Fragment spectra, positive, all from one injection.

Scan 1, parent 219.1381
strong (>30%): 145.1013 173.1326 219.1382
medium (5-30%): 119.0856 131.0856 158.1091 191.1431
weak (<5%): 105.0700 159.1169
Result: Composition C14H19O2+; not identified further. (p = 1.00). RT = 9.5 min.
Peak formulas, by exact mass: 219.1382 = C14H19O2+ (precursor); 191.1431 = C13H19O+ loss of CO; 173.1326 = C13H17+ loss of CH2O2; 159.1169 = C12H15+ loss of C2H4O2; 145.1013 = C11H13+ loss of C3H6O2; 131.0856 = C10H11+ loss of C4H8O2; 119.0856 = C9H11+ loss of C5H8O2; 105.0700 = C8H9+ loss of C6H10O2

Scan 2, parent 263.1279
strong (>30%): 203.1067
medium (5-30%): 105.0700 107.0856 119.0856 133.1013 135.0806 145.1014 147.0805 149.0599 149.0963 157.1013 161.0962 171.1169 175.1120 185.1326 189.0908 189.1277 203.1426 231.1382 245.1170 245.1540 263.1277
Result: Composition C15H19O4+; not identified further. (p = 1.00). RT = 9.5 min.
Peak formulas, by exact mass: 263.1277 = C15H19O4+ (precursor); 245.1170 = C15H17O3+ loss of H2O; 203.1067 = C13H15O2+ loss of C2H4O2; 189.1277 = C13H17O+ loss of C2H2O3; 189.0908 = C12H13O2+ loss of C3H6O2; 185.1326 = C14H17+ loss of CH2O4; 175.1120 = C12H15O+ loss of C3H4O3; 171.1169 = C13H15+ loss of C2H4O4; 161.0962 = C11H13O+ loss of C4H6O3; 157.1013 = C12H13+ loss of C3H6O4; 149.0963 = C10H13O+ loss of C5H6O3; 149.0599 = C9H9O2+ loss of C6H10O2; 147.0805 = C10H11O+ loss of C5H8O3; 145.1014 = C11H13+ loss of C4H6O4; 135.0806 = C9H11O+ loss of C6H8O3; 119.0856 = C9H11+ loss of C6H8O4; 107.0856 = C8H11+ loss of C7H8O4; 105.0700 = C8H9+ loss of C7H10O4

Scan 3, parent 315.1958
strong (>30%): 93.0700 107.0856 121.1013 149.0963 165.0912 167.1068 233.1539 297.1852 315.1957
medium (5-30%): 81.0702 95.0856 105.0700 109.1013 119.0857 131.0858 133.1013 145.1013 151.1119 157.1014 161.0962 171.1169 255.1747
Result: Composition C20H27O3+; not identified further. (p = 1.00). RT = 9.7 min.
Peak formulas, by exact mass: 315.1957 = C20H27O3+ (precursor); 297.1852 = C20H25O2+ loss of H2O; 255.1747 = C18H23O+ loss of C2H4O2; 233.1539 = C15H21O2+ loss of C5H6O; 171.1169 = C13H15+ loss of C7H12O3; 167.1068 = C10H15O2+ loss of C10H12O; 165.0912 = C10H13O2+ loss of C10H14O; 161.0962 = C11H13O+ loss of C9H14O2; 157.1014 = C12H13+ loss of C8H14O3; 151.1119 = C10H15O+ loss of C10H12O2; 149.0963 = C10H13O+ loss of C10H14O2; 145.1013 = C11H13+ loss of C9H14O3; 131.0858 = C10H11+ loss of C10H16O3; 119.0857 = C9H11+ loss of C11H16O3; 109.1013 = C8H13+; 107.0856 = C8H11+; 105.0700 = C8H9+; 95.0856 = C7H11+; 93.0700 = C7H9+; 81.0702 = C6H9+

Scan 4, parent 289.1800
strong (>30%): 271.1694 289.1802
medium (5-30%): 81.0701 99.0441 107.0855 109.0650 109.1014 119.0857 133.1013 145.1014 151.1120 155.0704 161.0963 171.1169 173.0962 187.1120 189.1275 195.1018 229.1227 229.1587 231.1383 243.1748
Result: Composition C18H25O3+; not identified further. (p = 1.00). RT = 9.7 min.
Peak formulas, by exact mass: 289.1802 = C18H25O3+ (precursor); 271.1694 = C18H23O2+ loss of H2O; 243.1748 = C17H23O+ loss of CH2O2; 231.1383 = C15H19O2+ loss of C3H6O; 229.1587 = C16H21O+ loss of C2H4O2; 229.1227 = C15H17O2+ loss of C3H8O; 195.1018 = C11H15O3+ loss of C7H10; 189.1275 = C13H17O+ loss of C5H8O2; 187.1120 = C13H15O+ loss of C5H10O2; 173.0962 = C12H13O+ loss of C6H12O2; 171.1169 = C13H15+ loss of C5H10O3; 161.0963 = C11H13O+ loss of C7H12O2; 155.0704 = C8H11O3+ loss of C10H14; 151.1120 = C10H15O+ loss of C8H10O2; 145.1014 = C11H13+ loss of C7H12O3; 119.0857 = C9H11+ loss of C9H14O3; 109.1014 = C8H13+ loss of C10H12O3; 109.0650 = C7H9O+ loss of C11H16O2; 107.0855 = C8H11+ loss of C10H14O3; 99.0441 = C5H7O2+ loss of C13H18O; 81.0701 = C6H9+

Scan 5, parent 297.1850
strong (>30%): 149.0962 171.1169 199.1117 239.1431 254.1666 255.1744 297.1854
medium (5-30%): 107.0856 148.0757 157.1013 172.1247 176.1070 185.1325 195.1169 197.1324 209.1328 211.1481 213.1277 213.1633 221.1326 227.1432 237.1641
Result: Composition C20H25O2+; not identified further. (p = 0.99). RT = 9.8 min.
Peak formulas, by exact mass: 297.1854 = C20H25O2+ (precursor); 255.1744 = C18H23O+ loss of C2H2O; 254.1666 = C18H22O+•; 239.1431 = C17H19O+ loss of C3H6O; 237.1641 = C18H21+ loss of C2H4O2; 227.1432 = C16H19O+ loss of C4H6O; 221.1326 = C17H17+ loss of C3H8O2; 213.1633 = C16H21+ loss of C4H4O2; 213.1277 = C15H17O+ loss of C5H8O; 211.1481 = C16H19+ loss of C4H6O2; 209.1328 = C16H17+ loss of C4H8O2; 199.1117 = C14H15O+ loss of C6H10O; 197.1324 = C15H17+ loss of C5H8O2; 195.1169 = C15H15+ loss of C5H10O2; 185.1325 = C14H17+ loss of C6H8O2; 172.1247 = C13H16+•; 171.1169 = C13H15+ loss of C7H10O2; 157.1013 = C12H13+ loss of C8H12O2; 149.0962 = C10H13O+ loss of C10H12O; 107.0856 = C8H11+ loss of C12H14O2

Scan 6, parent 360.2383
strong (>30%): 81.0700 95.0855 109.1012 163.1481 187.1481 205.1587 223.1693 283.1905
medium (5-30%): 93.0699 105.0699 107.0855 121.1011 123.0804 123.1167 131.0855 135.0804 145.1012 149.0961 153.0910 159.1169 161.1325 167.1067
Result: Ion C18H34NO6+, likely [M+NH4]+ of C18H30O6; structure open. (p = 0.96). RT = 9.8 min.
Peak formulas, by exact mass: 283.1905 = C16H27O4+ loss of C2H7NO2; 223.1693 = C14H23O2+ loss of C4H11NO4; 187.1481 = C14H19+ loss of C4H15NO6; 167.1067 = C10H15O2+ loss of C8H19NO4; 163.1481 = C12H19+ loss of C6H15NO6; 161.1325 = C12H17+ loss of C6H17NO6; 159.1169 = C12H15+; 153.0910 = C9H13O2+; 149.0961 = C10H13O+; 145.1012 = C11H13+; 135.0804 = C9H11O+; 131.0855 = C10H11+; 123.1167 = C9H15+; 123.0804 = C8H11O+; 109.1012 = C8H13+; 107.0855 = C8H11+; 105.0699 = C8H9+; 95.0855 = C7H11+; 93.0699 = C7H9+; 81.0700 = C6H9+

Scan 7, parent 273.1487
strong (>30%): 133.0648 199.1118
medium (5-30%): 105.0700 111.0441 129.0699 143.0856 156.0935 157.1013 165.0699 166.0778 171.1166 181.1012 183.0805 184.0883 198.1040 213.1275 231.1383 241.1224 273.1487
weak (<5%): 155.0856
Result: Composition C17H21O3+; not identified further. (p = 0.99). RT = 9.9 min.
Peak formulas, by exact mass: 273.1487 = C17H21O3+ (precursor); 241.1224 = C16H17O2+ loss of CH4O; 231.1383 = C15H19O2+ loss of C2H2O; 213.1275 = C15H17O+ loss of C2H4O2; 199.1118 = C14H15O+ loss of C3H6O2; 184.0883 = C13H12O+•; 183.0805 = C13H11O+ loss of C4H10O2; 181.1012 = C14H13+ loss of C3H8O3; 171.1166 = C13H15+ loss of C4H6O3; 157.1013 = C12H13+ loss of C5H8O3; 155.0856 = C12H11+ loss of C5H10O3; 143.0856 = C11H11+ loss of C6H10O3; 133.0648 = C9H9O+ loss of C8H12O2; 129.0699 = C10H9+ loss of C7H12O3; 111.0441 = C6H7O2+ loss of C11H14O; 105.0700 = C8H9+ loss of C9H12O3

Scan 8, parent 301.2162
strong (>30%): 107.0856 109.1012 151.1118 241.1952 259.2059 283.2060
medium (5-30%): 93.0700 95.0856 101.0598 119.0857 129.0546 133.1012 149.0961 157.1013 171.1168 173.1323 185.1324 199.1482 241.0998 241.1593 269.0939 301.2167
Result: Composition C20H29O2+; not identified further. (p = 1.00). RT = 9.9 min.
Peak formulas, by exact mass: 301.2167 = C20H29O2+ (precursor); 283.2060 = C20H27O+ loss of H2O; 259.2059 = C18H27O+ loss of C2H2O; 241.1952 = C18H25+ loss of C2H4O2; 241.1593 = C17H21O+ loss of C3H8O; 199.1482 = C15H19+ loss of C5H10O2; 185.1324 = C14H17+ loss of C6H12O2; 173.1323 = C13H17+ loss of C7H12O2; 171.1168 = C13H15+ loss of C7H14O2; 157.1013 = C12H13+ loss of C8H16O2; 151.1118 = C10H15O+ loss of C10H14O; 149.0961 = C10H13O+ loss of C10H16O; 119.0857 = C9H11+ loss of C11H18O2; 109.1012 = C8H13+ loss of C12H16O2; 107.0856 = C8H11+ loss of C12H18O2; 101.0598 = C5H9O2+; 95.0856 = C7H11+; 93.0700 = C7H9+

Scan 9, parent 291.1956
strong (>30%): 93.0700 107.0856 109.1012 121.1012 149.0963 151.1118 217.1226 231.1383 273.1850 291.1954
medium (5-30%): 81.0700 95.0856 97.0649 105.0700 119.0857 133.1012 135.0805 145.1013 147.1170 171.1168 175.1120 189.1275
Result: Composition C18H27O3+; not identified further. (p = 1.00). RT = 9.9 min.
Peak formulas, by exact mass: 291.1954 = C18H27O3+ (precursor); 273.1850 = C18H25O2+ loss of H2O; 231.1383 = C15H19O2+ loss of C3H8O; 217.1226 = C14H17O2+ loss of C4H10O; 189.1275 = C13H17O+ loss of C5H10O2; 175.1120 = C12H15O+ loss of C6H12O2; 171.1168 = C13H15+ loss of C5H12O3; 151.1118 = C10H15O+ loss of C8H12O2; 149.0963 = C10H13O+ loss of C8H14O2; 147.1170 = C11H15+ loss of C7H12O3; 145.1013 = C11H13+ loss of C7H14O3; 135.0805 = C9H11O+ loss of C9H16O2; 119.0857 = C9H11+ loss of C9H16O3; 109.1012 = C8H13+ loss of C10H14O3; 107.0856 = C8H11+ loss of C10H16O3; 105.0700 = C8H9+ loss of C10H18O3; 97.0649 = C6H9O+ loss of C12H18O2; 95.0856 = C7H11+ loss of C11H16O3; 93.0700 = C7H9+ loss of C11H18O3; 81.0700 = C6H9+

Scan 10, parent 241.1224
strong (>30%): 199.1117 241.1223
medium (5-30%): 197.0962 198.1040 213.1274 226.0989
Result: Composition C16H17O2+; not identified further. (p = 1.00). RT = 9.9 min.
Peak formulas, by exact mass: 241.1223 = C16H17O2+ (precursor); 213.1274 = C15H17O+ loss of CO; 199.1117 = C14H15O+ loss of C2H2O; 198.1040 = C14H14O+•; 197.0962 = C14H13O+ loss of C2H4O

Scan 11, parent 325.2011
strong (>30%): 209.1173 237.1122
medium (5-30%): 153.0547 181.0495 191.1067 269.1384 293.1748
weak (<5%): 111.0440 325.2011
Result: Ion formula probably C18H29O5+. (p = 0.84). RT = 10.0 min.
Peak formulas, by exact mass: 325.2011 = C18H29O5+ (precursor); 293.1748 = C17H25O4+ loss of CH4O; 269.1384 = C14H21O5+ loss of C4H8; 237.1122 = C13H17O4+ loss of C5H12O; 209.1173 = C12H17O3+ loss of C6H12O2; 191.1067 = C12H15O2+ loss of C6H14O3; 181.0495 = C9H9O4+ loss of C9H20O; 153.0547 = C8H9O3+ loss of C10H20O2; 111.0440 = C6H7O2+

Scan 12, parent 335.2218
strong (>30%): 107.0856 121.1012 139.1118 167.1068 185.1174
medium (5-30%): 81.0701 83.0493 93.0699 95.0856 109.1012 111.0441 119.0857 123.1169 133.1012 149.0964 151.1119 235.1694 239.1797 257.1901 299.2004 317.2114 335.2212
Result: Ion C20H31O4+, likely [M+H]+ of C20H30O4; structure open. (p = 0.85). RT = 10.0 min.
Peak formulas, by exact mass: 335.2212 = C20H31O4+ (precursor); 317.2114 = C20H29O3+ loss of H2O; 299.2004 = C20H27O2+ loss of 2 H2O; 257.1901 = C18H25O+ loss of C2H6O3; 239.1797 = C18H23+ loss of C2H8O4; 235.1694 = C15H23O2+ loss of C5H8O2; 185.1174 = C10H17O3+ loss of C10H14O; 167.1068 = C10H15O2+ loss of C10H16O2; 151.1119 = C10H15O+ loss of C10H16O3; 149.0964 = C10H13O+ loss of C10H18O3; 139.1118 = C9H15O+ loss of C11H16O3; 123.1169 = C9H15+; 119.0857 = C9H11+; 111.0441 = C6H7O2+; 109.1012 = C8H13+; 107.0856 = C8H11+; 95.0856 = C7H11+; 93.0699 = C7H9+; 83.0493 = C5H7O+; 81.0701 = C6H9+

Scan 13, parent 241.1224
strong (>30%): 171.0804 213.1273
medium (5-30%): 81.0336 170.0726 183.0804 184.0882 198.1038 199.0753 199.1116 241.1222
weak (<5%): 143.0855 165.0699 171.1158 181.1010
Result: Composition C16H17O2+; not identified further. (p = 1.00). RT = 10.0 min.
Peak formulas, by exact mass: 241.1222 = C16H17O2+ (precursor); 213.1273 = C15H17O+ loss of CO; 199.1116 = C14H15O+ loss of C2H2O; 199.0753 = C13H11O2+ loss of C3H6; 198.1038 = C14H14O+•; 183.0804 = C13H11O+ loss of C3H6O; 181.1010 = C14H13+ loss of C2H4O2; 171.0804 = C12H11O+ loss of C4H6O; 170.0726 = C12H10O+•; 165.0699 = C13H9+ loss of C3H8O2; 143.0855 = C11H11+ loss of C5H6O2; 81.0336 = C5H5O+ loss of C11H12O

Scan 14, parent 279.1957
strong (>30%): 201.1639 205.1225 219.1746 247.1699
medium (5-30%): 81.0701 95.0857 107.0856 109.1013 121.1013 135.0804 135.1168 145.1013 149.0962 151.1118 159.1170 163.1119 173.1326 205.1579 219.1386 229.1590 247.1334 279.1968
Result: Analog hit: Methyl jasmonate | CCC=CCC1C(=O)CCC1CC(=O)OC | [M+H]+ | delta +54.0470 | +C4H6. 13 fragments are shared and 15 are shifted. Formula C17H26O3, [M+H]+. The link is tentative. RT = 10.1 min.
Peak formulas, by exact mass: 279.1968 = C17H27O3+ (precursor); 247.1699 = C16H23O2+ loss of CH4O; 229.1590 = C16H21O+ loss of CH6O2; 219.1746 = C15H23O+ loss of C2H4O2; 219.1386 = C14H19O2+ loss of C3H8O; 205.1579 = C14H21O+ loss of C3H6O2; 205.1225 = C13H17O2+ loss of C4H10O; 201.1639 = C15H21+ loss of C2H6O3; 173.1326 = C13H17+ loss of C4H10O3; 163.1119 = C11H15O+ loss of C6H12O2; 159.1170 = C12H15+ loss of C5H12O3; 151.1118 = C10H15O+ loss of C7H12O2; 149.0962 = C10H13O+ loss of C7H14O2; 145.1013 = C11H13+ loss of C6H14O3; 135.1168 = C10H15+ loss of C7H12O3; 109.1013 = C8H13+ loss of C9H14O3; 107.0856 = C8H11+ loss of C9H16O3; 95.0857 = C7H11+ loss of C10H16O3; 81.0701 = C6H9+ loss of C11H18O3

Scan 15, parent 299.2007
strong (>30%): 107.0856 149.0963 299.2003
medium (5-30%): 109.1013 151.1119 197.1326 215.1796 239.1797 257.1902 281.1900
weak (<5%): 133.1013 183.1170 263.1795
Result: Composition C20H27O2+; not identified further. (p = 1.00). RT = 10.1 min.
Peak formulas, by exact mass: 299.2003 = C20H27O2+ (precursor); 281.1900 = C20H25O+ loss of H2O; 263.1795 = C20H23+ loss of 2 H2O; 257.1902 = C18H25O+ loss of C2H2O; 239.1797 = C18H23+ loss of C2H4O2; 215.1796 = C16H23+ loss of C4H4O2; 197.1326 = C15H17+ loss of C5H10O2; 183.1170 = C14H15+ loss of C6H12O2; 151.1119 = C10H15O+ loss of C10H12O; 149.0963 = C10H13O+ loss of C10H14O; 109.1013 = C8H13+ loss of C12H14O2; 107.0856 = C8H11+ loss of C12H16O2

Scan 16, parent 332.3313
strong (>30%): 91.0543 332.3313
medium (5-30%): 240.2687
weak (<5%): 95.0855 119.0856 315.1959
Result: [M]+ of C23H42N: Benzyl-dimethyl-tetradecylammonium, CCCCCCCCCCCCCC[N+](C)(C)Cc1ccccc1, or an isomer much like it. (p = 0.96). RT = 10.1 min.
Ranked candidates for C23H42N [M]+: Benzyl-dimethyl-tetradecylammonium, CCCCCCCCCCCCCC[N+](C)(C)Cc1ccccc1 96%; none of these 4%
Peak formulas, by exact mass: 332.3313 = C23H42N+ (precursor); 240.2687 = C16H34N+ loss of C7H8; 119.0856 = C9H11+; 95.0855 = C7H11+; 91.0543 = C7H7+

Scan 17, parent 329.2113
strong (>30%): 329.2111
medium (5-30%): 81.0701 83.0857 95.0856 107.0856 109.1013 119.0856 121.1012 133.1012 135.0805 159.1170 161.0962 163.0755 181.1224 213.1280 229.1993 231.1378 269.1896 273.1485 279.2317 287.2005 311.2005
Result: Composition C21H29O3+; not identified further. (p = 0.99). RT = 10.1 min.
Peak formulas, by exact mass: 329.2111 = C21H29O3+ (precursor); 311.2005 = C21H27O2+ loss of H2O; 287.2005 = C19H27O2+ loss of C2H2O; 273.1485 = C17H21O3+ loss of C4H8; 269.1896 = C19H25O+ loss of C2H4O2; 231.1378 = C15H19O2+ loss of C6H10O; 213.1280 = C15H17O+ loss of C6H12O2; 181.1224 = C11H17O2+ loss of C10H12O; 163.0755 = C10H11O2+ loss of C11H18O; 161.0962 = C11H13O+ loss of C10H16O2; 159.1170 = C12H15+ loss of C9H14O3; 135.0805 = C9H11O+ loss of C12H18O2; 119.0856 = C9H11+; 109.1013 = C8H13+; 107.0856 = C8H11+; 95.0856 = C7H11+; 83.0857 = C6H11+; 81.0701 = C6H9+

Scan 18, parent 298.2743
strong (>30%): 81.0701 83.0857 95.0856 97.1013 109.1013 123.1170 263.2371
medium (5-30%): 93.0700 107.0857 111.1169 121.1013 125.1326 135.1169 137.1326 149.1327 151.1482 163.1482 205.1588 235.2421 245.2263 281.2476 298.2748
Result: Composition C18H36NO2+; not identified further. (p = 1.00). RT = 10.2 min.
Peak formulas, by exact mass: 298.2748 = C18H36NO2+ (precursor); 281.2476 = C18H33O2+ loss of NH3; 263.2371 = C18H31O+ loss of H2O + NH3; 245.2263 = C18H29+ loss of 2 H2O + NH3; 235.2421 = C17H31+ loss of CH5NO2; 163.1482 = C12H19+ loss of C6H17NO2; 151.1482 = C11H19+ loss of C7H17NO2; 149.1327 = C11H17+ loss of C7H19NO2; 137.1326 = C10H17+ loss of C8H19NO2; 135.1169 = C10H15+ loss of C8H21NO2; 125.1326 = C9H17+ loss of C9H19NO2; 123.1170 = C9H15+ loss of C9H21NO2; 111.1169 = C8H15+ loss of C10H21NO2; 109.1013 = C8H13+ loss of C10H23NO2; 107.0857 = C8H11+ loss of C10H25NO2; 97.1013 = C7H13+; 95.0856 = C7H11+; 93.0700 = C7H9+; 83.0857 = C6H11+; 81.0701 = C6H9+

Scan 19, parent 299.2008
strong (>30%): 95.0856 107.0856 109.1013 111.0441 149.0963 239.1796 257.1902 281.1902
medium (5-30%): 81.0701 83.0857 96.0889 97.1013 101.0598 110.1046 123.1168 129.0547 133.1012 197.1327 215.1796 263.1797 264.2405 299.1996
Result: Composition C20H27O2+; not identified further. (p = 1.00). RT = 10.2 min.
Peak formulas, by exact mass: 299.1996 = C20H27O2+ (precursor); 281.1902 = C20H25O+ loss of H2O; 263.1797 = C20H23+ loss of 2 H2O; 257.1902 = C18H25O+ loss of C2H2O; 239.1796 = C18H23+ loss of C2H4O2; 215.1796 = C16H23+ loss of C4H4O2; 197.1327 = C15H17+ loss of C5H10O2; 149.0963 = C10H13O+ loss of C10H14O; 123.1168 = C9H15+ loss of C11H12O2; 111.0441 = C6H7O2+ loss of C14H20; 109.1013 = C8H13+ loss of C12H14O2; 107.0856 = C8H11+ loss of C12H16O2; 101.0598 = C5H9O2+ loss of C15H18; 97.1013 = C7H13+; 95.0856 = C7H11+; 83.0857 = C6H11+; 81.0701 = C6H9+

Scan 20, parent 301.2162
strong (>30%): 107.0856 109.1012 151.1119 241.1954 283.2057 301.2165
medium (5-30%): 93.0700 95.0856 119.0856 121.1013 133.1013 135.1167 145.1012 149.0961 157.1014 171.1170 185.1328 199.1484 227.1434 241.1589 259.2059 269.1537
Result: Composition C20H29O2+; not identified further. (p = 1.00). RT = 10.2 min.
Peak formulas, by exact mass: 301.2165 = C20H29O2+ (precursor); 283.2057 = C20H27O+ loss of H2O; 259.2059 = C18H27O+ loss of C2H2O; 241.1954 = C18H25+ loss of C2H4O2; 241.1589 = C17H21O+ loss of C3H8O; 227.1434 = C16H19O+ loss of C4H10O; 199.1484 = C15H19+ loss of C5H10O2; 185.1328 = C14H17+ loss of C6H12O2; 171.1170 = C13H15+ loss of C7H14O2; 157.1014 = C12H13+ loss of C8H16O2; 151.1119 = C10H15O+ loss of C10H14O; 149.0961 = C10H13O+ loss of C10H16O; 145.1012 = C11H13+ loss of C9H16O2; 135.1167 = C10H15+ loss of C10H14O2; 119.0856 = C9H11+ loss of C11H18O2; 109.1012 = C8H13+ loss of C12H16O2; 107.0856 = C8H11+ loss of C12H18O2; 95.0856 = C7H11+; 93.0700 = C7H9+

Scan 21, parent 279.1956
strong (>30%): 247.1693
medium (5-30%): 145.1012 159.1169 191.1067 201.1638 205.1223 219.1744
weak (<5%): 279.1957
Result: Composition C17H27O3+; not identified further. (p = 1.00). RT = 10.2 min.
Peak formulas, by exact mass: 279.1957 = C17H27O3+ (precursor); 247.1693 = C16H23O2+ loss of CH4O; 219.1744 = C15H23O+ loss of C2H4O2; 205.1223 = C13H17O2+ loss of C4H10O; 201.1638 = C15H21+ loss of C2H6O3; 191.1067 = C12H15O2+ loss of C5H12O; 159.1169 = C12H15+ loss of C5H12O3; 145.1012 = C11H13+ loss of C6H14O3

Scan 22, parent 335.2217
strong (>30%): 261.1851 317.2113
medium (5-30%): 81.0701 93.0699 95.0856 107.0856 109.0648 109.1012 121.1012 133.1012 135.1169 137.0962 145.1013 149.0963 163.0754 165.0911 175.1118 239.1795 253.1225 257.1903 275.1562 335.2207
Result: Composition C20H31O4+; not identified further. (p = 1.00). RT = 10.3 min.
Peak formulas, by exact mass: 335.2207 = C20H31O4+ (precursor); 317.2113 = C20H29O3+ loss of H2O; 261.1851 = C17H25O2+ loss of C3H6O2; 257.1903 = C18H25O+ loss of C2H6O3; 239.1795 = C18H23+ loss of C2H8O4; 175.1118 = C12H15O+ loss of C8H16O3; 165.0911 = C10H13O2+ loss of C10H18O2; 163.0754 = C10H11O2+ loss of C10H20O2; 149.0963 = C10H13O+ loss of C10H18O3; 145.1013 = C11H13+ loss of C9H18O4; 137.0962 = C9H13O+ loss of C11H18O3; 135.1169 = C10H15+; 109.1012 = C8H13+; 109.0648 = C7H9O+; 107.0856 = C8H11+; 95.0856 = C7H11+; 93.0699 = C7H9+; 81.0701 = C6H9+

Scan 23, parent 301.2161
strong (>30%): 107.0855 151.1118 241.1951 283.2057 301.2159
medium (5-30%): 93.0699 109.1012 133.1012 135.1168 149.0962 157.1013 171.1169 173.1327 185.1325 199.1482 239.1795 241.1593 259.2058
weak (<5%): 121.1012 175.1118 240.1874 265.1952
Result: Composition C20H29O2+; not identified further. (p = 1.00). RT = 10.3 min.
Peak formulas, by exact mass: 301.2159 = C20H29O2+ (precursor); 283.2057 = C20H27O+ loss of H2O; 265.1952 = C20H25+ loss of 2 H2O; 259.2058 = C18H27O+ loss of C2H2O; 241.1951 = C18H25+ loss of C2H4O2; 241.1593 = C17H21O+ loss of C3H8O; 239.1795 = C18H23+ loss of C2H6O2; 199.1482 = C15H19+ loss of C5H10O2; 185.1325 = C14H17+ loss of C6H12O2; 175.1118 = C12H15O+ loss of C8H14O; 173.1327 = C13H17+ loss of C7H12O2; 171.1169 = C13H15+ loss of C7H14O2; 157.1013 = C12H13+ loss of C8H16O2; 151.1118 = C10H15O+ loss of C10H14O; 149.0962 = C10H13O+ loss of C10H16O; 135.1168 = C10H15+ loss of C10H14O2; 109.1012 = C8H13+ loss of C12H16O2; 107.0855 = C8H11+ loss of C12H18O2; 93.0699 = C7H9+

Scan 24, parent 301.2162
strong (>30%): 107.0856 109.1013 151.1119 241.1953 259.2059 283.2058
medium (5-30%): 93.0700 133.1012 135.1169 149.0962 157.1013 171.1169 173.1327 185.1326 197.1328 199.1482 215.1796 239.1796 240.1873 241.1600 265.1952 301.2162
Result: Composition C20H29O2+; not identified further. (p = 1.00). RT = 10.4 min.
Peak formulas, by exact mass: 301.2162 = C20H29O2+ (precursor); 283.2058 = C20H27O+ loss of H2O; 265.1952 = C20H25+ loss of 2 H2O; 259.2059 = C18H27O+ loss of C2H2O; 241.1953 = C18H25+ loss of C2H4O2; 239.1796 = C18H23+ loss of C2H6O2; 215.1796 = C16H23+ loss of C4H6O2; 199.1482 = C15H19+ loss of C5H10O2; 197.1328 = C15H17+ loss of C5H12O2; 185.1326 = C14H17+ loss of C6H12O2; 173.1327 = C13H17+ loss of C7H12O2; 171.1169 = C13H15+ loss of C7H14O2; 157.1013 = C12H13+ loss of C8H16O2; 151.1119 = C10H15O+ loss of C10H14O; 149.0962 = C10H13O+ loss of C10H16O; 135.1169 = C10H15+ loss of C10H14O2; 109.1013 = C8H13+ loss of C12H16O2; 107.0856 = C8H11+ loss of C12H18O2; 93.0700 = C7H9+

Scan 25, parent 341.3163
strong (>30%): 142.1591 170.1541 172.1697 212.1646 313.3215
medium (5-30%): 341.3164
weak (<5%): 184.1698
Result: Composition C20H41N2O2+; not identified further. (p = 1.00). RT = 10.5 min.
Peak formulas, by exact mass: 341.3164 = C20H41N2O2+ (precursor); 313.3215 = C19H41N2O+ loss of CO; 212.1646 = C12H22NO2+ loss of C8H19N; 184.1698 = C11H22NO+ loss of C9H19NO; 172.1697 = C10H22NO+ loss of C10H19NO; 170.1541 = C10H20NO+ loss of C10H21NO; 142.1591 = C9H20N+ loss of C11H21NO2

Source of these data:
Source given for the study: Ocean Environmental Samples
Instrument: Q Exactive
Sample: method: Q Exactive
Study: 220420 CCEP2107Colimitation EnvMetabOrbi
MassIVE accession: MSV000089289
